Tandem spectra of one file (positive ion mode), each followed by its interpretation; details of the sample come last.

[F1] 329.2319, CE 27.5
Abundant (over 33%): 55.0550 [C4H7+], 67.0549 [C5H7+], 79.0547 [C6H7+], 81.0340 [C5H5O+], 81.0704 [C6H9+], 83.0497 [C5H7O+], 83.0860 [C6H11+], 95.0495 [C6H7O+], 97.1015 [C7H13+], 211.1328 [C12H19O3+], 293.2107 [C18H29O3+ (loss of 2 H2O)] | Less abundant (8 to 33%): 69.0705 [C5H9+], 91.0546 [C7H7+], 93.0702 [C7H9+], 95.0859 [C7H11+], 105.0701 [C8H9+], 107.0859 [C8H11+], 119.0857 [C9H11+], 125.0958 [C8H13O+], 131.0855 [C10H11+], 163.1117 [C11H15O+], 193.1223
Result: The ion is C18H33O5+. (p = 1.00).

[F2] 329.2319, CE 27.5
Abundant (over 33%): 55.0550 [C4H7+], 79.0548 [C6H7+], 81.0704 [C6H9+], 83.0860 [C6H11+], 95.0495 [C6H7O+], 97.1015 [C7H13+], 293.2107 [C18H29O3+ (loss of 2 H2O)] | Less abundant (8 to 33%): 55.0187 [C3H3O+], 67.0549 [C5H7+], 69.0705 [C5H9+], 81.0340 [C5H5O+], 83.0496 [C5H7O+], 91.0546 [C7H7+], 93.0702 [C7H9+], 95.0860 [C7H11+], 105.0701 [C8H9+], 107.0858 [C8H11+], 125.0961 [C8H13O+], 163.1113 [C11H15O+], 189.1122 [C9H17O4+], 275.2004 [C18H27O2+ (loss of 3 H2O)], 311.2218 [C18H31O4+ (loss of H2O)]
Result: The ion is C18H33O5+. (p = 1.00).

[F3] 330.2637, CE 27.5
Abundant (over 33%): 55.0550 [C4H7+], 83.0860 [C6H11+], 97.1014 [C7H13+], 125.0960 [C8H13O+], 189.1118 [C9H17O4+], 277.2154 [C18H29O2+ (loss of 2 H2O + NH3)] | Less abundant (8 to 33%): 67.0549 [C5H7+], 69.0340 [C4H5O+], 69.0705 [C5H9+], 71.0861 [C5H11+], 79.0547 [C6H7+], 81.0704 [C6H9+], 93.0702 [C7H9+], 107.0857 [C8H11+], 137.0594 [C8H9O2+], 295.2266 [C18H31O3+ (loss of H2O + NH3)] | Low abundance (up to 8%): 55.0186 [C3H3O+], 83.0495 [C5H7O+], 91.0546 [C7H7+], 95.0858 [C7H11+], 135.0802 [C9H11O+], 151.1117 [C10H15O+]
Result: C18H36NO4+; most likely C18H32O4 as [M+NH4]+. No structure assigned. (p = 0.96).

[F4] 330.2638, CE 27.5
Abundant (over 33%): 55.0551 [C4H7+], 67.0549 [C5H7+], 69.0706 [C5H9+], 79.0548 [C6H7+], 81.0704 [C6H9+], 83.0497 [C5H7O+], 91.0546 [C7H7+], 93.0703 [C7H9+], 95.0859 [C7H11+], 107.0858 [C8H11+], 195.1379, 277.2160 [C18H29O2+ (loss of 2 H2O + NH3)] | Less abundant (8 to 33%): 57.0343 [C3H5O+], 83.0860 [C6H11+], 95.0495 [C6H7O+], 97.0651 [C6H9O+], 105.0702 [C8H9+], 121.1013 [C9H13+], 133.1009 [C10H13+], 135.1166 [C10H15+], 139.1117 [C9H15O+], 295.2262 [C18H31O3+ (loss of H2O + NH3)]
Result: C18H36NO4+; most likely C18H32O4 as [M+NH4]+. No structure assigned. (p = 0.94).

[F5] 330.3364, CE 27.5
Abundant (over 33%): 330.3359 [C20H44NO2+ (precursor)] | Less abundant (8 to 33%): 57.0707 [C4H9+], 70.0658, 88.0761, 106.0866, 312.3254 [C20H42NO+ (loss of H2O)] | Low abundance (up to 8%): 58.0659, 71.0861 [C5H11+], 85.1017 [C6H13+], 102.0916, 286.3098 [C18H40NO+ (loss of C2H4O)]
Result: The ion is C20H44NO2+. (p = 1.00).

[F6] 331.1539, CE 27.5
Abundant (over 33%): 91.0547 [C7H7+], 137.0596 [C8H9O2+], 151.0753 [C9H11O2+], 195.0805 [C14H11O+], 227.1064 [C15H15O2+], 287.1277 [C17H19O4+ (loss of C2H4O)] | Less abundant (8 to 33%): 107.0494 [C7H7O+], 119.0494 [C8H7O+], 129.0701 [C10H9+], 149.0598 [C9H9O2+], 161.0597 [C10H9O2+], 163.0745 [C10H11O2+], 165.0696 [C13H9+], 167.0854 [C13H11+], 189.0913 [C12H13O2+], 210.0674 [C14H10O2+•], 221.0602, 221.0959 [C16H13O+], 223.0750, 225.0909 [C15H13O2+], 253.0855 [C16H13O3+ (loss of C3H10O2)], 255.0997
Result: The ion is C19H23O5+. (p = 1.00).

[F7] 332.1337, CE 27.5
Abundant (over 33%): 107.0494 [C7H7O+], 135.0439 [C8H7O2+] | Less abundant (8 to 33%): 85.0288 [C4H5O2+], 135.0802, 153.0544 | Low abundance (up to 8%): 57.0342 [C3H5O+], 61.0291 [C2H5O2+], 69.0342 [C4H5O+], 79.0547 [C6H7+], 81.0340 [C5H5O+], 95.0493 [C6H7O+], 97.0288 [C5H5O2+], 109.0286 [C6H5O2+], 117.0699, 127.0388 [C6H7O3+]
Result: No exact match. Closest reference: 3-[4-[(2S,3R,4S,5S,6R)-3,4,5-trihydroxy-6-(hydroxymethyl)oxan-2-yl]oxyphenyl]prop-2-enoic acid, O=C(O)C=Cc1ccc(OC2OC(CO)C(O)C(O)C2O)cc1 ([M+NH4]+ 344.1340), shifted by -12.0000 (-C). So [M+NH4]+ of C14H18O8. Treat the relationship as a lead only.

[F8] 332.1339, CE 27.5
Abundant (over 33%): 85.0290 [C4H5O2+], 107.0494 | Less abundant (8 to 33%): 57.0342 [C3H5O+], 61.0292 [C2H5O2+], 69.0342 [C4H5O+], 81.0339 [C5H5O+], 81.0704, 97.0289 [C5H5O2+], 109.0288 [C6H5O2+], 127.0391 [C6H7O3+], 145.0493 [C6H9O4+], 153.0549 [C8H9O3+], 170.0811 | Low abundance (up to 8%): 73.0292 [C3H5O2+], 79.0547, 91.0395 [C3H7O3+], 99.0444 [C5H7O2+], 124.0761, 140.0705, 152.0709, 180.0866 [C6H14NO5+], 332.1346 [C14H22NO8+ (precursor)]
Result: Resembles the [M+NH4]+ spectrum of Arbutin (OCC1OC(Oc2ccc(O)cc2)C(O)C(O)C1O, m/z 290.1234); the precursor differs by +C2H2O. Ion C14H22NO8+, neutral C14H18O8. The formula is firmer than the structure.

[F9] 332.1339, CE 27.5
Abundant (over 33%): 107.0494 [C7H7O+], 135.0804 [C9H11O+] | Less abundant (8 to 33%): 135.0441 [C8H7O2+], 153.0545 [C8H9O3+] | Low abundance (up to 8%): 69.0341, 79.0548, 85.0289 [C4H5O2+], 95.0495, 97.0288
Result: The ion is C14H22NO8+. (p = 1.00).

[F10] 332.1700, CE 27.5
Abundant (over 33%): 107.0493 [C7H7O+], 135.0802 [C9H11O+] | Less abundant (8 to 33%): 153.0544 [C8H9O3+] | Low abundance (up to 8%): 69.0341, 79.0547, 85.0288 [C4H5O2+], 95.0495, 97.0289, 135.0441 [C8H7O2+]
Result: Tentative composition C15H26NO7+. (p = 0.77).

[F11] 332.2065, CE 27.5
Abundant (over 33%): 86.0605 [C4H8NO+], 98.0604 [C5H8NO+], 252.1592 [C14H22NO3+ (loss of C2H8O3)], 288.1803 [C14H26NO5+ (loss of C2H4O)] | Less abundant (8 to 33%): 70.0659 [C4H8N+], 79.0546 [C6H7+], 81.0703 [C6H9+], 87.0445 [C4H7O2+], 93.0702 [C7H9+], 121.1011 [C9H13+], 126.0550 [C6H8NO2+], 149.0959 [C10H13O+], 152.1070 [C9H14NO+], 184.1330 [C10H18NO2+], 224.1646 [C13H22NO2+], 314.1958 [C16H28NO5+ (loss of H2O)], 332.2068 [C16H30NO6+ (precursor)] | Low abundance (up to 8%): 84.0449 [C4H6NO+], 124.0758 [C7H10NO+], 142.0863 [C7H12NO2+], 154.0862 [C8H12NO2+], 206.1536 [C13H20NO+]
Result: C16H30NO6+; most likely C16H29NO6 as [M+H]+. No structure assigned. (p = 0.87).

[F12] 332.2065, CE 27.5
Abundant (over 33%): 87.0445 [C4H7O2+], 314.1957 [C16H28NO5+ (loss of H2O)] | Less abundant (8 to 33%): 67.0549 [C5H7+], 79.0548 [C6H7+], 81.0339 [C5H5O+], 81.0704 [C6H9+], 84.0449 [C4H6NO+], 86.0605 [C4H8NO+], 91.0546 [C7H7+], 93.0703 [C7H9+], 95.0860 [C7H11+], 97.0651 [C6H9O+], 98.0603 [C5H8NO+], 100.1124 [C6H14N+], 104.0708 [C4H10NO2+], 112.0759 [C6H10NO+], 124.0757 [C7H10NO+], 149.0960 [C10H13O+], 193.1225, 210.1487 [C12H20NO2+], 211.1328 [C12H19O3+], 270.1697 [C14H24NO4+ (loss of C2H6O2)]
Result: C16H30NO6+; most likely C16H29NO6 as [M+H]+. No structure assigned. (p = 0.77).

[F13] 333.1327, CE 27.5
Abundant (over 33%): 137.0595 [C8H9O2+] | Less abundant (8 to 33%): 122.0362 [C7H6O2+•] | Low abundance (up to 8%): 79.0546 [C6H7+], 85.0287, 91.0546 [C7H7+], 94.0417, 107.0493 [C7H7O+], 119.0491, 135.0439 [C8H7O2+], 135.0800, 136.0477, 147.0441, 149.0595, 181.0638, 273.1124
Result: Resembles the [M+H]+ spectrum of 3-(3,4-dimethoxyphenyl)-1-(2-hydroxy-4,6-dimethoxyphenyl)propan-1-one (COc1cc(O)c(C(=O)CCc2ccc(OC)c(OC)c2)c(OC)c1, m/z 347.1489); the precursor differs by -CH2. Likely C18H20O6, observed as [M+H]+. Likely change: one CH2 fewer (demethylated form or lower homolog). The formula is firmer than the structure.

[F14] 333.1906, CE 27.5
Abundant (over 33%): 69.0341 [C4H5O+], 85.0289 [C4H5O2+], 95.0858 [C7H11+], 153.1272 [C10H17O+], 171.1377 [C10H19O2+] | Less abundant (8 to 33%): 57.0343 [C3H5O+], 57.0706 [C4H9+], 59.0499 [C3H7O+], 61.0291 [C2H5O2+], 67.0549 [C5H7+], 69.0705 [C5H9+], 81.0340 [C5H5O+], 85.0653 [C5H9O+], 97.0286 [C5H5O2+], 99.0807 [C6H11O+], 107.0857 [C8H11+], 109.1013 [C8H13+], 111.0807 [C7H11O+], 113.0963 [C7H13O+], 127.0390 [C6H7O3+], 127.1117 [C8H15O+], 135.1166 [C10H15+]
Result: The ion is C16H29O7+. (p = 1.00).

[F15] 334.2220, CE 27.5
Abundant (over 33%): 98.0603 [C5H8NO+], 272.1850 [C14H26NO4+ (loss of C2H6O2)] | Less abundant (8 to 33%): 67.0549 [C5H7+], 70.0658 [C4H8N+], 81.0703 [C6H9+], 86.0605 [C4H8NO+], 87.0445 [C4H7O2+], 124.0756 [C7H10NO+], 133.1009 [C10H13+], 151.1116 [C10H15O+], 168.1378 [C10H18NO+], 236.1640 [C14H22NO2+ (loss of C2H10O4)], 316.2113 [C16H30NO5+ (loss of H2O)], 334.2214 [C16H32NO6+ (precursor)] | Low abundance (up to 8%): 56.0504 [C3H6N+], 69.0342 [C4H5O+], 79.0547, 84.0449, 91.0546 [C7H7+], 96.0810, 105.0701 [C8H9+], 112.0757
Result: C16H32NO6+; most likely C16H31NO6 as [M+H]+. No structure assigned. (p = 0.99).

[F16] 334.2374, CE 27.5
Abundant (over 33%): 334.2371 [C20H32NO3+ (precursor)] | Less abundant (8 to 33%): 162.0912 [C10H12NO+], 190.1223 [C12H16NO+], 272.2002 [C18H26NO+ (loss of C2H6O2)] | Low abundance (up to 8%): 81.0703, 92.0872, 106.0655 [C7H8N+], 107.0856, 117.0573, 118.0651 [C8H8N+], 130.0650 [C9H8N+], 131.0727 [C9H9N+•], 132.0810 [C9H10N+], 134.0961 [C9H12N+], 137.0598 [C8H9O2+], 146.0963 [C10H12N+], 160.1121 [C11H14N+], 176.1067 [C11H14NO+], 177.1145, 204.1384 [C13H18NO+], 244.2057 [C17H26N+ (loss of C3H6O3)], 290.2108 [C18H28NO2+ (loss of C2H4O)]
Result: C20H32NO3+; most likely C20H31NO3 as [M+H]+. No structure assigned. (p = 0.84).

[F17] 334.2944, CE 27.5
Abundant (over 33%): 88.0761 [C4H10NO+], 242.2471 [C15H32NO+ (loss of C3H8O3)], 334.2943 [C18H40NO4+ (precursor)] | Less abundant (8 to 33%): 57.0706 [C4H9+], 58.0659 [C3H8N+], 132.1017 [C6H14NO2+], 286.2735 [C17H36NO2+ (loss of CH4O2)] | Low abundance (up to 8%): 55.0550, 56.0502 [C3H6N+], 60.0451 [C2H6NO+], 70.0657, 71.0859 [C5H11+], 72.0813 [C4H10N+], 74.0606 [C3H8NO+], 86.0603 [C4H8NO+], 100.0757, 104.0706 [C4H10NO2+], 118.0864, 162.1116 [C7H16NO3+], 166.1073 [C6H16NO4+], 254.2474, 316.2824
Result: C18H40NO4+; most likely C18H39NO4 as [M+H]+. No structure assigned. Class: Organonitrogen compounds. (p = 0.92).
Structure candidates for C18H39NO4 [M+H]+, most likely first: 0.12 CCCCCCCCCCCC[N+]([O-])(CCO)CCOCCO (in silico); 0.11 3-[2,3-dihydroxypropyl(dodecyl)amino]propane-1,2-diol, CCCCCCCCCCCCN(CC(O)CO)CC(O)CO; 0.77 none of these

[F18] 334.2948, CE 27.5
Abundant (over 33%): 70.0658 [C4H8N+], 272.2579 [C16H34NO2+ (loss of C2H6O2)], 334.2945 [C18H40NO4+ (precursor)] | Less abundant (8 to 33%): 57.0707 [C4H9+], 88.0761 [C4H10NO+], 132.1018 [C6H14NO2+], 146.1174 [C7H16NO2+], 228.2319 [C14H30NO+] | Low abundance (up to 8%): 58.0659, 71.0862, 72.0813 [C4H10N+], 84.0813 [C5H10N+], 85.1016, 86.0967 [C5H12N+], 102.0915 [C5H12NO+], 184.2062 [C12H26N+], 210.2216, 316.2824
Result: The ion is C18H40NO4+. (p = 0.97).

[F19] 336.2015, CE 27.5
Abundant (over 33%): 67.0549 [C5H7+], 79.0547 [C6H7+], 81.0704 [C6H9+], 83.0496 [C5H7O+], 91.0546 [C7H7+], 93.0702 [C7H9+], 107.0493 [C7H7O+], 107.0857 [C8H11+], 111.0443 [C6H7O2+], 121.1012 [C9H13+], 135.1167 [C10H15+], 145.1011 [C11H13+], 163.1115 [C11H15O+], 173.0957 [C12H13O+], 265.1425, 283.1534 [C15H23O5+ (loss of 2 H2O + NH3)], 301.1643 [C15H25O6+ (loss of H2O + NH3)] | Less abundant (8 to 33%): 81.0339 [C5H5O+], 95.0493 [C6H7O+], 117.0700 [C9H9+], 119.0855 [C9H11+], 139.0387 [C7H7O3+]
Result: C15H30NO7+; most likely C15H26O7 as [M+NH4]+. No structure assigned. (p = 0.95).

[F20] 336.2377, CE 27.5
Abundant (over 33%): 67.0549 [C5H7+], 81.0704 [C6H9+], 243.1586 [C13H23O4+ (loss of C3H11NO2)], 269.1743 [C15H25O4+ (loss of CH9NO2)] | Less abundant (8 to 33%): 55.0550 [C4H7+], 57.0344 [C3H5O+], 71.0498 [C4H7O+], 79.0548 [C6H7+], 85.0653 [C5H9O+], 91.0546 [C7H7+], 93.0703 [C7H9+], 95.0857 [C7H11+], 105.0701 [C8H9+], 107.0857 [C8H11+], 123.1168 [C9H15+], 133.1011 [C10H13+], 149.1324 [C11H17+], 159.1166 [C12H15+], 177.1272 [C12H17O+], 187.1328 [C10H19O3+] | Low abundance (up to 8%): 83.0860 [C6H11+], 109.1013 [C8H13+]
Result: C16H34NO6+; most likely C16H30O6 as [M+NH4]+. No structure assigned. (p = 0.91).

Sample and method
Study organism: Cycas revoluta
Mass spectrometer: Q Exactive
Dataset: Reference metabolome of Cycas revoluta, several tissues, redundant spectra removed
